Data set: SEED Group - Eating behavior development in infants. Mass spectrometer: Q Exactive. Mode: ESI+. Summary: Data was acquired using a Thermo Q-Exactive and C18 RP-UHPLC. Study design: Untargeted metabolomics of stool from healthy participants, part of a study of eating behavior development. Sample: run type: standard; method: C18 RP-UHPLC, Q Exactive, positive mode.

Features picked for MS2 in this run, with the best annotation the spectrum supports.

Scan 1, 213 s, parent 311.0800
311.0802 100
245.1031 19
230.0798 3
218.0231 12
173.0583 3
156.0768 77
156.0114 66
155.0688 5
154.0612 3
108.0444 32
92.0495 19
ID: Level 2: Sulfadimethoxine | C12H14N4O4S | [M+H]+ | COc1cc(NS(=O)(=O)c2ccc(N)cc2)nc(OC)n1 Alternative with the same formula: Sulfadoxine (COc1ncnc(NS(=O)(=O)c2ccc(N)cc2)c1OC).
Peak assignments: 92.0495 C6H6N+; 108.0444 C6H6NO+; 154.0612 C6H8N3O2+ (loss of C6H7NO2S); 156.0114 C6H6NO2S+ (loss of C6H9N3O2); 156.0768 C6H10N3O2+ (loss of C6H5NO2S); 218.0231 C6H8N3O4S+ (loss of C6H7N); 245.1031 C12H13N4O2+ (loss of H2O2S); 311.0802 C12H15N4O4S+ precursor

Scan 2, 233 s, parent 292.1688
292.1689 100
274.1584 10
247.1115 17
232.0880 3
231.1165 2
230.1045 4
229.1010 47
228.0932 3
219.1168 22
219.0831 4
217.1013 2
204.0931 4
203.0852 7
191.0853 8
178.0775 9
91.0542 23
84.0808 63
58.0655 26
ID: C20H22NO+; most likely C20H21NO as [M+H]+. No structure assigned.
Peak assignments: 58.0655 C3H8N+; 84.0808 C5H10N+; 91.0542 C7H7+; 178.0775 C14H10+•; 191.0853 C15H11+ (loss of C5H11NO); 203.0852 C16H11+ (loss of C4H11NO); 219.1168 C17H15+ (loss of C3H7NO); 229.1010 C18H13+ (loss of C2H9NO); 247.1115 C18H15O+ (loss of C2H7N); 274.1584 C20H20N+ (loss of H2O); 292.1689 C20H22NO+ precursor
Possible structures for C20H21NO [M+H]+ (probability): CN(C)CCC=C1c2ccccc2C2OC2c2ccccc21, p=0.24; CN(C)CCC=C1c2ccccc2CC(=O)c2ccccc21 (in silico), p=0.14; none of these, p=0.62

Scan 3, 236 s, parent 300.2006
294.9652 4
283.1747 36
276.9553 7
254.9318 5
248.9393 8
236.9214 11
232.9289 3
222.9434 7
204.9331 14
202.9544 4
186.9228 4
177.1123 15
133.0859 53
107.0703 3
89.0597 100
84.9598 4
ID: Hexaethylene glycol, OCCOCCOCCOCCOCCOCCO; C12H26O7, [M+NH4]+. No standard was run.
Peak assignments: 89.0597 C4H9O2+ (*CCOCCO); 133.0859 C6H13O3+ (*CCOCCOCCO); 283.1747 C12H27O7+ (loss of NH3)
Possible structures for C12H26O7 [M+NH4]+ (probability): Hexaethylene glycol, OCCOCCOCCOCCOCCOCCO, p=0.91; none of these, p=0.09

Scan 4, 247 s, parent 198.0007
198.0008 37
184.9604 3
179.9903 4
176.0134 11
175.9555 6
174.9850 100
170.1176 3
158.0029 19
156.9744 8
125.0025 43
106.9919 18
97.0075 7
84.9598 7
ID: Not annotated.

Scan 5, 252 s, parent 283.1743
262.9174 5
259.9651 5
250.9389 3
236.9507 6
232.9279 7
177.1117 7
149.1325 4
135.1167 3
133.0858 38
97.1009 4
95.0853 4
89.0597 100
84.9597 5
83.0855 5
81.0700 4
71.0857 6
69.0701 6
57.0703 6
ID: Formula C12H26O7, ion [M+H]+. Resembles Hexaethylene glycol (OCCOCCOCCOCCOCCOCCO) but not peak for peak; possibly an isomer. Compound class: Organic oxygen compounds > Organooxygen compounds.
Peak assignments: 89.0597 C4H9O2+ (loss of C8H18O5); 133.0858 C6H13O3+ (loss of C6H14O4); 177.1117 C8H17O4+ (loss of C4H10O3)

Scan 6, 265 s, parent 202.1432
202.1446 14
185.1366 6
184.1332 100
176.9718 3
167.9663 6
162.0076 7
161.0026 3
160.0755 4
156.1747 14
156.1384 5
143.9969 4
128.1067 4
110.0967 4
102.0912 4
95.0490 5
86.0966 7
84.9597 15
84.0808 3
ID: Composition C10H20NO3+; not identified further.
Peak assignments: 86.0966 C5H12N+ (loss of C5H8O3); 95.0490 C6H7O+ (loss of C4H13NO2); 110.0967 C7H12N+ (loss of C3H8O3); 156.1384 C9H18NO+ (loss of CH2O2); 184.1332 C10H18NO2+ (loss of H2O); 202.1446 C10H20NO3+ precursor

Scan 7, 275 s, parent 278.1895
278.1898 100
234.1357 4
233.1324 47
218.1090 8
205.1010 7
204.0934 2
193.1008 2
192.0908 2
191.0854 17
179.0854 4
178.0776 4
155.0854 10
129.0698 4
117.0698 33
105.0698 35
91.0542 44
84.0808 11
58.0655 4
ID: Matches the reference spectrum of Amitriptyline. Formula C20H23N, ion [M+H]+, structure CN(C)CCC=C1c2ccccc2CCc2ccccc21. Class: Benzenoids / Dibenzocycloheptenes.
Peak assignments: 58.0655 C3H8N+ dimethyliminium; 84.0808 C5H10N+ (loss of C15H14); 91.0542 C7H7+ benzyl/tropylium; 105.0698 C8H9+ (loss of C12H15N); 117.0698 C9H9+ (loss of C11H15N); 129.0698 C10H9+ (loss of C10H15N); 155.0854 C12H11+ (loss of C8H13N); 179.0854 C14H11+ (loss of C6H13N); 191.0854 C15H11+ (loss of C5H13N); 193.1008 C15H13+ (loss of C5H11N); 205.1010 C16H13+ (*C=C1c2ccccc2CCc2ccccc21); 218.1090 C17H14+•; 233.1324 C18H17+ (loss of C2H7N); 278.1898 C20H24N+ precursor

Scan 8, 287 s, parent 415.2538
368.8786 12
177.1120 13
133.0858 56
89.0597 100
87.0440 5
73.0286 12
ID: Formula C18H38O10, ion [M+H]+. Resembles Nonaethylene glycol (OCCOCCOCCOCCOCCOCCOCCOCCOCCO) but not peak for peak; possibly an isomer.
Peak assignments: 87.0440 C4H7O2+; 89.0597 C4H9O2+; 133.0858 C6H13O3+; 177.1120 C8H17O4+

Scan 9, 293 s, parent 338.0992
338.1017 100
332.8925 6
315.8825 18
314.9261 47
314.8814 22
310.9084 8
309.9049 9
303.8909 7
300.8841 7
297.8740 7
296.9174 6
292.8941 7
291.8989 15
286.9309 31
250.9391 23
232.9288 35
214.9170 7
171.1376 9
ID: No confident match or formula.

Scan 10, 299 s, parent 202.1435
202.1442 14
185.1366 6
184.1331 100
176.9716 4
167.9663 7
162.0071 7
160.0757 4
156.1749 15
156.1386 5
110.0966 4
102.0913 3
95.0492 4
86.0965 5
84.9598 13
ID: Composition C10H20NO3+; not identified further.
Peak assignments: 86.0965 C5H12N+ (loss of C5H8O3); 156.1386 C9H18NO+ (loss of CH2O2); 184.1331 C10H18NO2+ (loss of H2O); 202.1442 C10H20NO3+ precursor

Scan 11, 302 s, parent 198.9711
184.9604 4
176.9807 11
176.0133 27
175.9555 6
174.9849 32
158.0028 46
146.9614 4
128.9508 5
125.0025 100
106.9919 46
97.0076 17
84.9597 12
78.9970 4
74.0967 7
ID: No annotation.

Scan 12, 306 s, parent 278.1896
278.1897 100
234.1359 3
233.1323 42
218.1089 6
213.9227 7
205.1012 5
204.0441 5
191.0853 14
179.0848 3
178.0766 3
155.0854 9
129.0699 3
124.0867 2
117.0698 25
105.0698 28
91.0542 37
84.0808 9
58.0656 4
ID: Composition C20H24N+; not identified further.
Peak assignments: 58.0656 C3H8N+; 84.0808 C5H10N+ (loss of C15H14); 91.0542 C7H7+ (loss of C13H17N); 105.0698 C8H9+ (loss of C12H15N); 117.0698 C9H9+ (loss of C11H15N); 129.0699 C10H9+ (loss of C10H15N); 155.0854 C12H11+ (loss of C8H13N); 179.0848 C14H11+ (loss of C6H13N); 191.0853 C15H11+ (loss of C5H13N); 205.1012 C16H13+ (loss of C4H11N); 218.1089 C17H14+•; 233.1323 C18H17+ (loss of C2H7N); 278.1897 C20H24N+ precursor

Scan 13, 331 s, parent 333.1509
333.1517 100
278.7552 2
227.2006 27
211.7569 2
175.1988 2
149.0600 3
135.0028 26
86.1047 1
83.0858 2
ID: Unassigned.

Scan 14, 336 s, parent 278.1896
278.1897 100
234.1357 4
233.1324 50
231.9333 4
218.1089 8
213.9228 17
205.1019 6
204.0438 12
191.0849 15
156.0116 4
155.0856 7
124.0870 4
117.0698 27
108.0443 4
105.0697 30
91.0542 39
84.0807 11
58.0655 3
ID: Composition C20H24N+; not identified further.
Peak assignments: 58.0655 C3H8N+; 84.0807 C5H10N+ (loss of C15H14); 91.0542 C7H7+ (loss of C13H17N); 105.0697 C8H9+ (loss of C12H15N); 117.0698 C9H9+ (loss of C11H15N); 155.0856 C12H11+ (loss of C8H13N); 191.0849 C15H11+ (loss of C5H13N); 205.1019 C16H13+ (loss of C4H11N); 218.1089 C17H14+•; 233.1324 C18H17+ (loss of C2H7N); 278.1897 C20H24N+ precursor

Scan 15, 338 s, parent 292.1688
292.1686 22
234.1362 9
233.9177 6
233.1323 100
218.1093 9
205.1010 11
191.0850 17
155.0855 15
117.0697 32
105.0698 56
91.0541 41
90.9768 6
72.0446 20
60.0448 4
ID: Composition C20H22NO+; not identified further. Likely class: Dibenzocycloheptenes.
Peak assignments: 72.0446 C3H6NO+; 91.0541 C7H7+; 105.0698 C8H9+ (loss of C12H13NO); 117.0697 C9H9+ (loss of C11H13NO); 155.0855 C12H11+ (loss of C8H11NO); 191.0850 C15H11+ (loss of C5H11NO); 205.1010 C16H13+ (loss of C4H9NO); 233.1323 C18H17+ (loss of C2H5NO); 292.1686 C20H22NO+ precursor

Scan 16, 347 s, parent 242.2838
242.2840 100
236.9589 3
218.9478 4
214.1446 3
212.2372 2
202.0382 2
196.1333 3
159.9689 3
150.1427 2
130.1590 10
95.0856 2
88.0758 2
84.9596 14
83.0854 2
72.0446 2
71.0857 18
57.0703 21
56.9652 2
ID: Composition C16H36N+; not identified further. Likely class: Organonitrogen compounds.
Peak assignments: 57.0703 C4H9+ (loss of C12H27N); 71.0857 C5H11+ (loss of C11H25N); 83.0854 C6H11+ (loss of C10H25N); 130.1590 C8H20N+ (loss of C8H16); 212.2372 C14H30N+ (loss of C2H6); 242.2840 C16H36N+ precursor

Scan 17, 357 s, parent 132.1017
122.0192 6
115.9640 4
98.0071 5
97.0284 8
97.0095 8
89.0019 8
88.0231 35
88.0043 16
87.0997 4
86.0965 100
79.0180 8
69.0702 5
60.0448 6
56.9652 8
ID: C6H14NO2+; most likely C6H13NO2 as [M+H]+. No structure assigned. Likely class: Carboxylic acids and derivatives.
Peak assignments: 60.0448 C2H6NO+ (loss of C4H8O); 69.0702 C5H9+ (loss of CH5NO2); 86.0965 C5H12N+ (loss of CH2O2)
Possible structures for C6H13NO2 [M+H]+ (probability): Leucine, CC(C)CC(N)C(=O)O, p=0.50; Isoleucine, CCC(C)C(N)C(=O)O, p=0.08; Norleucine, CCCCC(N)C(=O)O, p=0.03; none of these, p=0.39

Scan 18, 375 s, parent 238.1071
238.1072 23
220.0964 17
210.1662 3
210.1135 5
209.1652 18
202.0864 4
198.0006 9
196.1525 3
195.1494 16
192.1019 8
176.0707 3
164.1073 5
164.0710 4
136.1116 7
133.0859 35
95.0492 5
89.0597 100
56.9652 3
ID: Composition C12H16NO4+; not identified further.
Peak assignments: 89.0597 C4H9O2+ (loss of C8H7NO2); 95.0492 C6H7O+ (loss of C6H9NO3); 133.0859 C6H13O3+ (loss of C6H3NO); 136.1116 C9H14N+ (loss of C3H2O4); 164.0710 C9H10NO2+ (loss of C3H6O2); 164.1073 C10H14NO+ (loss of C2H2O3); 192.1019 C11H14NO2+ (loss of CH2O2); 220.0964 C12H14NO3+ (loss of H2O); 238.1072 C12H16NO4+ precursor

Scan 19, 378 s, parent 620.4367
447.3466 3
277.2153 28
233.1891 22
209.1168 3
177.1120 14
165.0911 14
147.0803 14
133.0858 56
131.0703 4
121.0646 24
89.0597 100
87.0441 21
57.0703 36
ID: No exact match. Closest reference: Nonoxynol-9, CCCCCCCCCc1ccc(OCCOCCOCCOCCOCCOCCOCCOCCOCCO)cc1 ([M+NH4]+ 634.4525), shifted by -14.0157 (-CH2). So [M+NH4]+ of C32H58O10. Reads as one CH2 fewer (demethylated form or lower homolog). Treat the relationship as a lead only.
Peak assignments: 57.0703 C4H9+; 87.0441 C4H7O2+; 89.0597 C4H9O2+; 121.0646 C8H9O+; 131.0703 C6H11O3+; 133.0858 C6H13O3+; 147.0803 C10H11O+; 165.0911 C10H13O2+; 177.1120 C8H17O4+; 209.1168 C12H17O3+; 233.1891 C16H25O+; 277.2153 C18H29O2+

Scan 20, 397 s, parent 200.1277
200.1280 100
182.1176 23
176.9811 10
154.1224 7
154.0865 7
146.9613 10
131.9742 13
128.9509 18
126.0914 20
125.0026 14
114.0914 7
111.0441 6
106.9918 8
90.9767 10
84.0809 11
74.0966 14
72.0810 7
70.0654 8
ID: Composition C10H18NO3+; not identified further.
Peak assignments: 70.0654 C4H8N+ (loss of C6H10O3); 72.0810 C4H10N+ (loss of C6H8O3); 74.0966 C4H12N+ (loss of C6H6O3); 84.0809 C5H10N+ (loss of C5H8O3); 111.0441 C6H7O2+ (loss of C4H11NO); 114.0914 C6H12NO+ (loss of C4H6O2); 126.0914 C7H12NO+ (loss of C3H6O2); 154.0865 C8H12NO2+ (loss of C2H6O); 154.1224 C9H16NO+ (loss of CH2O2); 182.1176 C10H16NO2+ (loss of H2O); 200.1280 C10H18NO3+ precursor

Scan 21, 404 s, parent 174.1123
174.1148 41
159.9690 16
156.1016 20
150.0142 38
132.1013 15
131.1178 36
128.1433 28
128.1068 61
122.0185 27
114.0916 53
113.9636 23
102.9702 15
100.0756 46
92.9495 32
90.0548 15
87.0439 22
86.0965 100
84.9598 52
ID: C8H16NO3+; most likely C8H15NO3 as [M+H]+. No structure assigned.
Peak assignments: 86.0965 C5H12N+ (loss of C3H4O3); 87.0439 C4H7O2+ (loss of C4H9NO); 90.0548 C3H8NO2+ (loss of C5H8O); 100.0756 C5H10NO+ (loss of C3H6O2); 114.0916 C6H12NO+ (loss of C2H4O2); 128.1068 C7H14NO+ (loss of CH2O2); 132.1013 C6H14NO2+ (loss of C2H2O); 156.1016 C8H14NO2+ (loss of H2O)
Possible structures for C8H15NO3 [M+H]+ (probability): N-acetyl-l-leucine, CC(=O)NC(CC(C)C)C(=O)O, p=0.21; N-Acetyl-allo-isoleucine, CCC(C)C(NC(C)=O)C(=O)O, p=0.04; none of these, p=0.75

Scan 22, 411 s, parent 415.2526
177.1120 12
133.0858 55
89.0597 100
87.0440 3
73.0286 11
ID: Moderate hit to Nonaethylene glycol, C(CO)OCCOCCOCCOCCOCCOCCOCCOCCO; C18H38O10 as [M+H]+. The formula is firmer than the structure.
Peak assignments: 87.0440 C4H7O2+; 89.0597 C4H9O2+; 133.0858 C6H13O3+; 177.1120 C8H17O4+

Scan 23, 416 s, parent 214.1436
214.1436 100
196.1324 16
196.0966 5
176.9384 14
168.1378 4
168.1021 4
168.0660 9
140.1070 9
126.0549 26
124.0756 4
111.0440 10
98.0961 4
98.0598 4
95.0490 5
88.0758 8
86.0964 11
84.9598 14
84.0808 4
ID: Composition C11H20NO3+; not identified further.
Peak assignments: 84.0808 C5H10N+ (loss of C6H10O3); 86.0964 C5H12N+ (loss of C6H8O3); 88.0758 C4H10NO+ (loss of C7H10O2); 95.0490 C6H7O+ (loss of C5H13NO2); 98.0598 C5H8NO+ (loss of C6H12O2); 98.0961 C6H12N+ (loss of C5H8O3); 111.0440 C6H7O2+ (loss of C5H13NO); 124.0756 C7H10NO+ (loss of C4H10O2); 126.0549 C6H8NO2+ (loss of C5H12O); 140.1070 C8H14NO+ (loss of C3H6O2); 168.1021 C9H14NO2+ (loss of C2H6O); 168.1378 C10H18NO+ (loss of CH2O2); 196.1324 C11H18NO2+ (loss of H2O); 214.1436 C11H20NO3+ precursor

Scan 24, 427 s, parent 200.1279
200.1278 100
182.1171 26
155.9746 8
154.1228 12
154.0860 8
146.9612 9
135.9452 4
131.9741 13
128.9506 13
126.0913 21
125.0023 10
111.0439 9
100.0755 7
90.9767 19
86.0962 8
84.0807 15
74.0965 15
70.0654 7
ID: Composition C10H18NO3+; not identified further.
Peak assignments: 70.0654 C4H8N+ (loss of C6H10O3); 74.0965 C4H12N+ (loss of C6H6O3); 84.0807 C5H10N+ (loss of C5H8O3); 86.0962 C5H12N+ (loss of C5H6O3); 100.0755 C5H10NO+ (loss of C5H8O2); 111.0439 C6H7O2+ (loss of C4H11NO); 126.0913 C7H12NO+ (loss of C3H6O2); 154.0860 C8H12NO2+ (loss of C2H6O); 154.1228 C9H16NO+ (loss of CH2O2); 182.1171 C10H16NO2+ (loss of H2O); 200.1278 C10H18NO3+ precursor

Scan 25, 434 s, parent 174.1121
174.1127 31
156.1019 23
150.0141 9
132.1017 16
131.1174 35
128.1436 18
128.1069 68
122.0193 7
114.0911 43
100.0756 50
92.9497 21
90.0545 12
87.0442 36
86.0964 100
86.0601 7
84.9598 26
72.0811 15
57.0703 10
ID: C8H16NO3+; most likely C8H15NO3 as [M+H]+. No structure assigned.
Peak assignments: 57.0703 C4H9+ (loss of C4H7NO3); 72.0811 C4H10N+ (loss of C4H6O3); 86.0601 C4H8NO+ (loss of C4H8O2); 86.0964 C5H12N+ (loss of C3H4O3); 87.0442 C4H7O2+ (loss of C4H9NO); 90.0545 C3H8NO2+ (loss of C5H8O); 100.0756 C5H10NO+ (loss of C3H6O2); 114.0911 C6H12NO+ (loss of C2H4O2); 128.1069 C7H14NO+ (loss of CH2O2); 132.1017 C6H14NO2+ (loss of C2H2O); 156.1019 C8H14NO2+ (loss of H2O); 174.1127 C8H16NO3+ precursor
Possible structures for C8H15NO3 [M+H]+ (probability): N-acetyl-l-leucine, CC(=O)NC(CC(C)C)C(=O)O, p=0.21; N-Acetyl-allo-isoleucine, CCC(C)C(NC(C)=O)C(=O)O, p=0.04; none of these, p=0.75

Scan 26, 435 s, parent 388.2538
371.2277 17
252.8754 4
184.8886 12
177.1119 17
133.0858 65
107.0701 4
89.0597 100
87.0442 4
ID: Octaethylene glycol, OCCOCCOCCOCCOCCOCCOCCOCCO; C16H34O9, [M+NH4]+. No standard was run.
Peak assignments: 89.0597 C4H9O2+ (*CCOCCO); 107.0701 C4H11O3+ (*OCCOCCO); 133.0858 C6H13O3+ (*CCOCCOCCO); 177.1119 C8H17O4+ (*CCOCCOCCOCCO); 371.2277 C16H35O9+ (loss of NH3)
Possible structures for C16H34O9 [M+NH4]+ (probability): Octaethylene glycol, OCCOCCOCCOCCOCCOCCOCCOCCO, p=0.91; none of these, p=0.09

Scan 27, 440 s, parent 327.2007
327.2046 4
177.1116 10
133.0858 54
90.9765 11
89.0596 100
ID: heptaethylene glycol, OCCOCCOCCOCCOCCOCCOCCO; C14H30O8, [M+H]+. No standard was run.
Peak assignments: 89.0596 C4H9O2+ (*CCOCCO); 133.0858 C6H13O3+ (*CCOCCOCCO); 177.1116 C8H17O4+ (*CCOCCOCCOCCO); 327.2046 C14H31O8+ precursor
Possible structures for C14H30O8 [M+H]+ (probability): heptaethylene glycol, OCCOCCOCCOCCOCCOCCOCCO, p=0.98; none of these, p=0.02

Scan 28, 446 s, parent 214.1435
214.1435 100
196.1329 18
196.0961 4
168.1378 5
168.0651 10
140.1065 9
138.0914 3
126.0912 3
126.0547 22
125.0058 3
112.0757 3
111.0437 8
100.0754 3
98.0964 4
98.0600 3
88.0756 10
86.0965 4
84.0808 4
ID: Composition C11H20NO3+; not identified further.
Peak assignments: 84.0808 C5H10N+ (loss of C6H10O3); 86.0965 C5H12N+ (loss of C6H8O3); 88.0756 C4H10NO+ (loss of C7H10O2); 98.0600 C5H8NO+ (loss of C6H12O2); 98.0964 C6H12N+ (loss of C5H8O3); 100.0754 C5H10NO+ (loss of C6H10O2); 111.0437 C6H7O2+ (loss of C5H13NO); 112.0757 C6H10NO+ (loss of C5H10O2); 126.0547 C6H8NO2+ (loss of C5H12O); 126.0912 C7H12NO+ (loss of C4H8O2); 138.0914 C8H12NO+ (loss of C3H8O2); 140.1065 C8H14NO+ (loss of C3H6O2); 168.1378 C10H18NO+ (loss of CH2O2); 196.1329 C11H18NO2+ (loss of H2O); 214.1435 C11H20NO3+ precursor

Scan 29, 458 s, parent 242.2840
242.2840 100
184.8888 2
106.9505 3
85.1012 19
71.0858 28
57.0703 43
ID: Composition C16H36N+; not identified further. Likely class: Organonitrogen compounds.
Peak assignments: 57.0703 C4H9+ (loss of C12H27N); 71.0858 C5H11+ (loss of C11H25N); 85.1012 C6H13+ (loss of C10H23N); 242.2840 C16H36N+ precursor
